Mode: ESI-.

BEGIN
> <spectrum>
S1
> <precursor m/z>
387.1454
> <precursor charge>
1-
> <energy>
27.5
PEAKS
• 109.029=45 = C6H5O2-
• 139.040=31
• 177.056=32
• 191.035=46 = C10H7O4-
• 191.071=33
• 203.035=42 = C11H7O4-
• 205.051=106 = C11H9O4-
• 218.059=36
• 219.067=50 = C12H11O4-
• 220.038=48
• 221.046=232 = C11H9O5-
• 235.061=999 = C12H11O5-
• 249.077=52 = C13H13O5-
• 342.112=38
• 357.138=36
• 372.124=48
• 387.146=999 = C21H23O7- (precursor)
END
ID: C21H23O7-; most likely C21H24O7 as [M-H]-. No structure assigned.

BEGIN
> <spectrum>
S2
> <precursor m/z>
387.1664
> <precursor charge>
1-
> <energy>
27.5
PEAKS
• 59.014=539 = C2H3O2-
• 61.003=23
• 63.954=23
• 71.014=128 = C3H3O2-
• 76.924=23
• 89.024=141 = C3H5O3-
• 101.024=51 = C4H5O3-
• 113.024=34 = C5H5O3-
• 163.113=240 = C11H15O-
• 169.981=29
• 376.967=34
• 387.167=999 = C18H27O9- (precursor)
END
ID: C18H27O9-; most likely C18H28O9 as [M-H]-. No structure assigned.
Candidates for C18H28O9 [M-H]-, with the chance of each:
  12:4+3O fatty acyl hexoside, O=C(O)CC1CCC(=O)C1CC=CCCOC1OC(CO)C(O)C(O)C1O: 30%
  CC=CC(CC1C(=O)CCC1CC(=O)O)OC1OC(CO)C(O)C(O)C1O: 7%
  beta-Glucopyranosyl-11-hydroxyjasmonic acid, CC(C=CCC1C(=O)CCC1CC(=O)O)OC1OC(CO)C(O)C(O)C1O: 5%
  O=C(O)CC1CCC(=O)C1CC=CCCOC1C(CO)OC(O)C(O)C1O: 4%
  CCC=CCC1C(=O)CC(OC2OC(CO)C(O)C(O)C2O)C1CC(=O)O: 4%
  none of these: 50%

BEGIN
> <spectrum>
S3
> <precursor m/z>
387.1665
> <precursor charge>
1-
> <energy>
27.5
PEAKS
• 59.014=740 = C2H3O2-
• 71.014=157 = C3H3O2-
• 85.029=26
• 89.024=191 = C3H5O3-
• 101.025=101 = C4H5O3-
• 113.025=88 = C5H5O3-
• 119.035=45 = C4H7O4-
• 138.032=31
• 153.056=48 = C8H9O3-
• 163.113=68 = C11H15O-
• 165.056=96 = C9H9O3-
• 207.103=70 = C12H15O3-
• 387.166=999 = C18H27O9- (precursor)
END
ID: C18H27O9-; most likely C18H28O9 as [M-H]-. No structure assigned. Likely class: Fatty Acyls.
Candidates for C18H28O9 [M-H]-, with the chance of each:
  12:4+3O fatty acyl hexoside, O=C(O)CC1CCC(=O)C1CC=CCCOC1OC(CO)C(O)C(O)C1O: 30%
  CC=CC(CC1C(=O)CCC1CC(=O)O)OC1OC(CO)C(O)C(O)C1O: 7%
  beta-Glucopyranosyl-11-hydroxyjasmonic acid, CC(C=CCC1C(=O)CCC1CC(=O)O)OC1OC(CO)C(O)C(O)C1O: 5%
  O=C(O)CC1CCC(=O)C1CC=CCCOC1C(CO)OC(O)C(O)C1O: 4%
  CCC=CCC1C(=O)CC(OC2OC(CO)C(O)C(O)C2O)C1CC(=O)O: 4%
  none of these: 50%

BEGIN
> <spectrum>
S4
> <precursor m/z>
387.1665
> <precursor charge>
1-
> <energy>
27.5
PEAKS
• 59.014=123 = C2H3O2-
• 71.014=62 = C3H3O2-
• 99.045=51 = C5H7O2-
• 101.024=31
• 163.113=131 = C11H15O-
• 181.124=543 = C11H17O2-
• 195.139=176 = C12H19O2-
• 207.103=120 = C12H15O3-
• 223.134=68 = C13H19O3-
• 225.114=999 = C12H17O4-
• 239.129=149 = C13H19O4-
• 267.124=219 = C14H19O5-
• 327.145=314 = C16H23O7- loss of C2H4O2
• 387.168=490 = C18H27O9- (precursor)
END
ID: Composition C18H27O9-; not identified further.

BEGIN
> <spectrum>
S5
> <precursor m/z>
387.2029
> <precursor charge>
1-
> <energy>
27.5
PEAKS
• 59.014=999 = C2H3O2-
• 71.014=622 = C3H3O2-
• 73.029=110 = C3H5O2-
• 83.014=60 = C4H3O2-
• 85.029=211 = C4H5O2-
• 87.009=37
• 89.024=672 = C3H5O3-
• 95.014=59 = C5H3O2-
• 99.009=32
• 101.024=528 = C4H5O3-
• 113.024=320 = C5H5O3-
• 119.035=248 = C4H7O4-
• 131.035=40 = C5H7O4-
• 143.035=60 = C6H7O4-
• 151.113=37
• 161.045=224 = C6H9O5-
• 179.056=152 = C6H11O6-
• 189.129=48 = C13H17O-
• 225.150=213 = C13H21O3-
• 387.203=511 = C19H31O8- (precursor)
END
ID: Composition C19H31O8-; not identified further.

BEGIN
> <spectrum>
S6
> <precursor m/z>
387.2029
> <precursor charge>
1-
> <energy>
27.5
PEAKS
• 55.019=19
• 59.014=586 = C2H3O2-
• 71.014=404 = C3H3O2-
• 73.029=114 = C3H5O2-
• 83.014=28 = C4H3O2-
• 85.029=175 = C4H5O2-
• 87.009=31 = C3H3O3-
• 89.024=307 = C3H5O3-
• 99.009=25 = C4H3O3-
• 101.024=306 = C4H5O3-
• 113.024=243 = C5H5O3-
• 119.035=81 = C4H7O4-
• 151.113=31 = C10H15O-
• 153.128=26 = C10H17O-
• 161.045=135 = C6H9O5-
• 164.084=67 = C10H12O2-•
• 179.056=30 = C6H11O6-
• 225.150=163 = C13H21O3-
• 327.146=53 = C16H23O7- loss of C3H8O
• 387.203=999 = C19H31O8- (precursor)
END
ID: Composition C19H31O8-; not identified further.

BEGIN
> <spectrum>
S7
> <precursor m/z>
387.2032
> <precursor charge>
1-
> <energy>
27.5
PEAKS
• 59.014=999 = C2H3O2-
• 71.014=599 = C3H3O2-
• 73.029=82 = C3H5O2-
• 83.014=37
• 85.029=151 = C4H5O2-
• 89.024=581 = C3H5O3-
• 95.014=43 = C5H3O2-
• 101.024=359 = C4H5O3-
• 113.025=312 = C5H5O3-
• 119.035=209 = C4H7O4-
• 161.046=192 = C6H9O5-
• 179.056=147 = C6H11O6-
• 225.150=176 = C13H21O3-
• 387.204=423 = C19H31O8- (precursor)
END
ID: C19H31O8-; most likely C19H32O8 as [M-H]-. No structure assigned.

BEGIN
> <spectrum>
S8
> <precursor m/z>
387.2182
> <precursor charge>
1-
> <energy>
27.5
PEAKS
• 59.014=30
• 136.017=53
• 137.024=53 = C7H5O3-
• 173.060=62 = C11H9O2-
• 191.072=805 = C11H11O3-
• 217.051=480 = C12H9O4-
• 235.062=110 = C12H11O5-
• 259.134=67 = C16H19O3-
• 328.205=98 = C21H28O3-•
• 369.208=165 = C23H29O4- loss of H2O
• 372.195=672 = C22H28O5-•
• 387.218=999 = C23H31O5- (precursor)
END
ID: Composition C23H31O5-; not identified further.

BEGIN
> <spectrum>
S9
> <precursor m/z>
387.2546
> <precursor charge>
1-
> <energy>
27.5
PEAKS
• 343.264=999 = C23H35O2- loss of CO2
• 387.254=206 = C24H35O4- (precursor)
END
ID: Composition C24H35O4-; not identified further.

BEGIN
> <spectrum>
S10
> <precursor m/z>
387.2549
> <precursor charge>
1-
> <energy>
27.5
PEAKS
• 59.014=999 = C2H3O2-
• 343.265=939 = C23H35O2- loss of CO2
• 387.254=151 = C24H35O4- (precursor)
END
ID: Composition C24H35O4-; not identified further.

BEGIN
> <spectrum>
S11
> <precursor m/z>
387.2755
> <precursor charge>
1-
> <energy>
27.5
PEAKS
• 251.238=999 = C17H31O-
• 295.228=625 = C18H31O3- loss of C3H8O3
• 313.239=733 = C18H33O4- loss of C3H6O2
• 387.276=809 = C21H39O6- (precursor)
END
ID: Composition C21H39O6-; not identified further.

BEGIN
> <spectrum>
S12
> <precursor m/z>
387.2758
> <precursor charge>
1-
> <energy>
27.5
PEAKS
• 59.014=499 = C2H3O2-
• 255.233=999 = C16H31O2-
• 387.275=81 = C21H39O6- (precursor)
END
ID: C21H39O6-; most likely C21H40O6 as [M-H]-. No structure assigned.
Candidates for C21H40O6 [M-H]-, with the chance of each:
  CCCCCCCCCCCCCCCC(=O)OC1OC(CO)C(O)C1O: 37%
  [2-(2,3-dihydroxypropoxy)-2-oxoethyl] hexadecanoate, CCCCCCCCCCCCCCCC(=O)OCC(=O)OCC(O)CO: 5%
  none of these: 58%

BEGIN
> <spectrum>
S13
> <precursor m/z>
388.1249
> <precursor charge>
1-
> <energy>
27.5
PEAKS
• 59.014=907 = C2H3O2-
• 60.009=43 = CH2NO2-
• 71.014=43 = C3H3O2-
• 101.024=35
• 128.036=77 = C5H6NO3-
• 166.051=999 = C8H8NO3-
• 328.103=104 = C14H18NO8- loss of C2H4O2
END
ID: Composition C16H22NO10-; not identified further.

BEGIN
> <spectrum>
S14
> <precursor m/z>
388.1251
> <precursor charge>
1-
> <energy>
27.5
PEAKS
• 101.024=32
• 128.035=999 = C5H6NO3-
• 170.046=48 = C7H8NO4-
• 200.057=287 = C8H10NO5-
• 254.067=44 = C11H12NO6-
• 388.125=106 = C16H22NO10- (precursor)
END
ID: Tentative composition C16H22NO10-.

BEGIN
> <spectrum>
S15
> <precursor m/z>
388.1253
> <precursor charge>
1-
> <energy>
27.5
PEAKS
• 101.024=32
• 128.035=999 = C5H6NO3-
• 170.046=44 = C7H8NO4-
• 200.057=281 = C8H10NO5-
• 254.067=39
• 272.078=34
• 388.125=100 = C16H22NO10- (precursor)
END
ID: Tentative composition C16H22NO10-.

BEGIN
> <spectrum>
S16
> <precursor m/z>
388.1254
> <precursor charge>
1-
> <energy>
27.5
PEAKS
• 101.024=33
• 128.035=999 = C5H6NO3-
• 170.046=56 = C7H8NO4-
• 200.057=279 = C8H10NO5-
• 254.067=48 = C11H12NO6-
• 388.127=89 = C16H22NO10- (precursor)
END
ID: Tentative composition C16H22NO10-.

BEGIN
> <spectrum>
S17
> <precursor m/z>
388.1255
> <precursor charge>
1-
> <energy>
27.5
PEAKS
• 101.024=34
• 128.035=999 = C5H6NO3-
• 170.046=48 = C7H8NO4-
• 200.057=278 = C8H10NO5-
• 254.067=41 = C11H12NO6-
• 388.126=95 = C16H22NO10- (precursor)
END
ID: Tentative composition C16H22NO10-.

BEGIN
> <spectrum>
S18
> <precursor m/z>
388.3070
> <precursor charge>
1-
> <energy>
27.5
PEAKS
• 68.051=18 = C4H6N-
• 73.029=12 = C3H5O2-
• 82.066=70 = C5H8N-
• 84.045=14 = C4H6NO-
• 88.040=230 = C3H6NO2-
• 96.045=9
• 112.041=8
• 114.056=18 = C5H8NO2-
• 132.067=116 = C5H10NO3-
• 144.067=10 = C6H10NO3-
• 225.222=98 = C15H29O-
• 253.218=46 = C16H29O2-
• 255.233=168 = C16H31O2-
• 287.722=9
• 290.287=32
• 370.296=56 = C21H40NO4- loss of H2O
• 374.287=8
• 388.308=999 = C21H42NO5- (precursor)
END
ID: Composition C21H42NO5-; not identified further.

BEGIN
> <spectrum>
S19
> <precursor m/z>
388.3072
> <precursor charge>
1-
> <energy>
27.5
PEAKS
• 59.014=8
• 68.050=7
• 70.066=11 = C4H8N-
• 73.029=15 = C3H5O2-
• 82.066=89 = C5H8N-
• 84.046=7
• 88.040=226 = C3H6NO2-
• 98.061=7
• 112.908=7
• 114.056=40 = C5H8NO2-
• 130.051=10 = C5H8NO3-
• 132.067=108 = C5H10NO3-
• 144.067=13 = C6H10NO3-
• 218.147=8
• 225.222=86 = C15H29O-
• 252.242=10
• 253.218=26 = C16H29O2-
• 255.233=122 = C16H31O2-
• 290.286=25 = C20H36N- loss of CH6O5
• 314.240=14
• 370.297=97 = C21H40NO4- loss of H2O
• 388.308=999 = C21H42NO5- (precursor)
END
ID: Composition C21H42NO5-; not identified further.

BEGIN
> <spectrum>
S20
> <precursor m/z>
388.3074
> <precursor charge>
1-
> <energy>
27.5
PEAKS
• 59.013=12
• 60.045=20 = C2H6NO-
• 71.014=32 = C3H3O2-
• 72.038=12
• 74.894=13
• 84.046=20 = C4H6NO-
• 88.040=94 = C3H6NO2-
• 89.024=231 = C3H5O3-
• 94.030=19 = C5H4NO-
• 96.046=11
• 114.056=30 = C5H8NO2-
• 130.051=30 = C5H8NO3-
• 132.067=309 = C5H10NO3-
• 144.067=136 = C6H10NO3-
• 174.906=15
• 189.040=14
• 225.222=28 = C15H29O-
• 250.256=15
• 253.217=28 = C16H29O2-
• 255.233=80 = C16H31O2-
• 267.233=87 = C17H31O2-
• 388.307=999 = C21H42NO5- (precursor)
END
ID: Composition C21H42NO5-; not identified further.

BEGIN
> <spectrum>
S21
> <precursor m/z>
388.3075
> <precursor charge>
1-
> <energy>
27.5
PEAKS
• 59.014=48 = C2H3O2-
• 59.979=24
• 71.015=25
• 88.040=270 = C3H6NO2-
• 132.067=140 = C5H10NO3-
• 225.223=116 = C15H29O-
• 253.218=230 = C16H29O2-
• 255.233=785 = C16H31O2-
• 316.285=57 = C18H38NO3- loss of C3H4O2
• 321.710=35
• 358.296=133 = C20H40NO4- loss of CH2O
• 370.298=52 = C21H40NO4- loss of H2O
• 388.308=999 = C21H42NO5- (precursor)
END
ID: Formula only (level 4): ion C21H42NO5-; adduct uncertain.

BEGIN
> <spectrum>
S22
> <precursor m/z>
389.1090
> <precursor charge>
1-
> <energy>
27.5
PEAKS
• 59.014=47 = C2H3O2-
• 67.019=32
• 71.014=33
• 89.024=36
• 111.009=999 = C5H3O3-
END
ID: C16H21O11-; most likely C16H22O11 as [M-H]-. No structure assigned.

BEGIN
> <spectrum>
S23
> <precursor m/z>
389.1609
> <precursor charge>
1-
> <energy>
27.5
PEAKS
• 59.014=48 = C2H3O2-
• 137.024=31 = C7H5O3-
• 151.040=72 = C8H7O3-
• 152.048=27
• 163.040=87 = C9H7O3-
• 175.040=232 = C10H7O3-
• 176.048=33
• 177.056=52 = C10H9O3-
• 180.043=41
• 188.048=61 = C11H8O3-•
• 189.056=126 = C11H9O3-
• 190.064=431 = C11H10O3-•
• 191.072=289 = C11H11O3-
• 193.050=120 = C10H9O4-
• 194.059=42
• 203.072=46 = C12H11O3-
• 205.087=234 = C12H13O3-
• 207.066=84 = C11H11O4-
• 208.074=247 = C11H12O4-•
• 222.090=65 = C12H14O4-•
• 374.139=30
• 389.161=999 = C21H25O7- (precursor)
END
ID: Composition C21H25O7-; not identified further.

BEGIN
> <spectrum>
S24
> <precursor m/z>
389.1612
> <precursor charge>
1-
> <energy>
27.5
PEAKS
• 59.014=135 = C2H3O2-
• 134.037=51
• 150.032=70
• 165.056=82 = C9H9O3-
• 179.071=177 = C10H11O3-
• 180.043=57
• 180.079=431 = C10H12O3-•
• 193.050=60 = C10H9O4-
• 194.096=46
• 195.066=65 = C10H11O4-
• 208.074=148 = C11H12O4-•
• 212.069=31
• 223.098=430 = C12H15O4-
• 226.085=63
• 227.035=999 = C13H7O4-
• 329.104=72 = C18H17O6- loss of C3H8O
• 341.104=146 = C19H17O6- loss of C2H8O
• 359.150=105 = C20H23O6- loss of CH2O
• 371.150=80 = C21H23O6- loss of H2O
• 389.162=257 = C21H25O7- (precursor)
END
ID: Composition C21H25O7-; not identified further.

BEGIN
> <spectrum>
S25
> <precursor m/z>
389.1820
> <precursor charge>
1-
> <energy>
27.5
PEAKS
• 59.014=999 = C2H3O2-
• 71.014=130 = C3H3O2-
• 85.030=66 = C4H5O2-
• 101.025=136 = C4H5O3-
• 113.024=59 = C5H5O3-
• 161.046=104 = C6H9O5-
• 329.160=333 = C16H25O7- loss of C2H4O2
• 389.182=129 = C18H29O9- (precursor)
END
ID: Composition C18H29O9-; not identified further.

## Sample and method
Species named by the depositors: Coptis chinensis
Mass spectrometer: Q Exactive
Study: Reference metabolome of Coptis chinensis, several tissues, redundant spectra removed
